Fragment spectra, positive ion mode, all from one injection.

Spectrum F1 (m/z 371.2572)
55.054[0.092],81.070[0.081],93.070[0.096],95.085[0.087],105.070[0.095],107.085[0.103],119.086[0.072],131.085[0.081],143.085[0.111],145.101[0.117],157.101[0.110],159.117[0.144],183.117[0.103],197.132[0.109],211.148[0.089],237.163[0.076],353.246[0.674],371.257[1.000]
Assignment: Composition C24H35O3+; not identified further. Likely class: Steroids and steroid derivatives. Possibly formed in the source. (p = 1.00). RT 6.0 min.
Fragment ions: 371.257: precursor | 353.246: C24H33O2+ | 237.163: C18H21+ | 211.148: C16H19+ | 197.132: C15H17+ | 183.117: C14H15+ | 159.117: C12H15+ | 157.101: C12H13+ | 145.101: C11H13+ | 143.085: C11H11+ | 131.085: C10H11+ | 119.086: C9H11+ | 107.085: C8H11+ | 105.070: C8H9+ | 95.085: C7H11+ | 93.070: C7H9+ | 81.070: C6H9+ | 55.054: C4H7+

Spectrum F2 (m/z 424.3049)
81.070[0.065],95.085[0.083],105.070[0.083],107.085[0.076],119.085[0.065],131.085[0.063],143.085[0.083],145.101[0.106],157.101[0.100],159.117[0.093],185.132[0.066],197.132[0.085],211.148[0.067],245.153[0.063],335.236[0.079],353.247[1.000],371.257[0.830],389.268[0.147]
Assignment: [M+NH4]+ of 3-Dehydrocholic acid (C24H38O5); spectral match. CC(CCC(=O)O)C1CCC2C3C(O)CC4CC(=O)CCC4(C)C3CC(O)C12C. Class: Steroids and steroid derivatives. RT 6.0 min.
Fragment ions: 371.257: C24H35O3+ | 353.247: C24H33O2+ | 335.236: C24H31O+ | 211.148: C16H19+ | 197.132: C15H17+ | 185.132: C14H17+ | 159.117: C12H15+ | 157.101: C12H13+ | 145.101: C11H13+ | 143.085: C11H11+ | 131.085: C10H11+ | 119.085: C9H11+ | 107.085: C8H11+ | 105.070: C8H9+ | 95.085: C7H11+ | 81.070: C6H9+

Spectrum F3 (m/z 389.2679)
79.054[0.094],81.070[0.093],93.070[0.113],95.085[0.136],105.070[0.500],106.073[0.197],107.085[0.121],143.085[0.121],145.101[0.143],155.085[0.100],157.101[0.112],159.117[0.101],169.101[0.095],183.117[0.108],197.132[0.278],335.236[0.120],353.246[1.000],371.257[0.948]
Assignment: Composition C24H37O4+; not identified further. Likely class: Steroids and steroid derivatives. Possibly formed in the source. (p = 1.00). RT 6.0 min.
Fragment ions: 371.257: C24H35O3+ | 353.246: C24H33O2+ | 335.236: C24H31O+ | 197.132: C15H17+ | 183.117: C14H15+ | 169.101: C13H13+ | 159.117: C12H15+ | 157.101: C12H13+ | 155.085: C12H11+ | 145.101: C11H13+ | 143.085: C11H11+ | 107.085: C8H11+ | 105.070: C8H9+ | 95.085: C7H11+ | 93.070: C7H9+ | 81.070: C6H9+ | 79.054: C6H7+

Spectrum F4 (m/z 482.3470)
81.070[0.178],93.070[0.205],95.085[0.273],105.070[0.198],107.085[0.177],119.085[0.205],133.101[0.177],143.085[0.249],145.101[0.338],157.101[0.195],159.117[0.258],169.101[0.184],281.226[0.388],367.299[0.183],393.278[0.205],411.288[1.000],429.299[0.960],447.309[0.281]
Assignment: Level 3: related to the [M+NH4]+ ion of 3-Dehydrocholic acid, CC(CCC(=O)O)C1CCC2C3C(O)CC4CC(=O)CCC4(C)C3CC(O)C12C, with +C3H6O (+58.0419 Da). Formula C27H44O6, [M+NH4]+. The formula is firmer than the structure. RT 6.0 min.
Fragment ions: 429.299: C27H41O4+ | 411.288: C27H39O3+ | 393.278: C27H37O2+ | 169.101: C13H13+ | 159.117: C12H15+ | 157.101: C12H13+ | 145.101: C11H13+ | 143.085: C11H11+ | 133.101: C10H13+ | 119.085: C9H11+ | 107.085: C8H11+ | 105.070: C8H9+ | 95.085: C7H11+ | 93.070: C7H9+ | 81.070: C6H9+

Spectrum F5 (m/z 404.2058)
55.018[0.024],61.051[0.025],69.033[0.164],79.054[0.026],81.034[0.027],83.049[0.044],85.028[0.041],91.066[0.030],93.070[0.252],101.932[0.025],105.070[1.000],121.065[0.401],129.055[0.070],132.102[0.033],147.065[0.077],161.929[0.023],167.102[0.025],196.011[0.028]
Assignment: Likely formula C22H26O6 ([M+NH4]+, ion C22H30NO6+). (p = 0.96). RT 6.0 min.
Fragment ions: 147.065: C6H11O4+ | 129.055: C6H9O3+ | 121.065: C8H9O+ | 105.070: C8H9+ | 93.070: C7H9+ | 85.028: C4H5O2+ | 83.049: C5H7O+ | 69.033: C4H5O+
Ranked candidates for C22H26O6 [M+NH4]+: Cc1ccc(C2OC3COC(c4ccc(C)cc4)OC3C(C(O)CO)O2)cc1, p=0.47 | Cc1ccc(C2OCC(C(O)C(O)C3COC(c4ccc(C)cc4)O3)O2)cc1, p=0.09 | Cc1ccccc1C1OC2COC(c3ccccc3C)OC2C(C(O)CO)O1, p=0.04 | Cc1ccc(C2OCC(C3OC(c4ccc(C)cc4)OC3C(O)CO)O2)cc1, p=0.03 | other, p=0.37

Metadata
Source: Mus musculus
Acquired on: Q Exactive
Study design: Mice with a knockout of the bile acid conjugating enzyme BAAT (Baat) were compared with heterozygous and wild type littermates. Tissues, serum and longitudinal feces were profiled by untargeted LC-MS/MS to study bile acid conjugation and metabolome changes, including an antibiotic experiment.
Material: gallbladder
Extract: 70% methanol
Project: BAAT knockout mouse metabolome
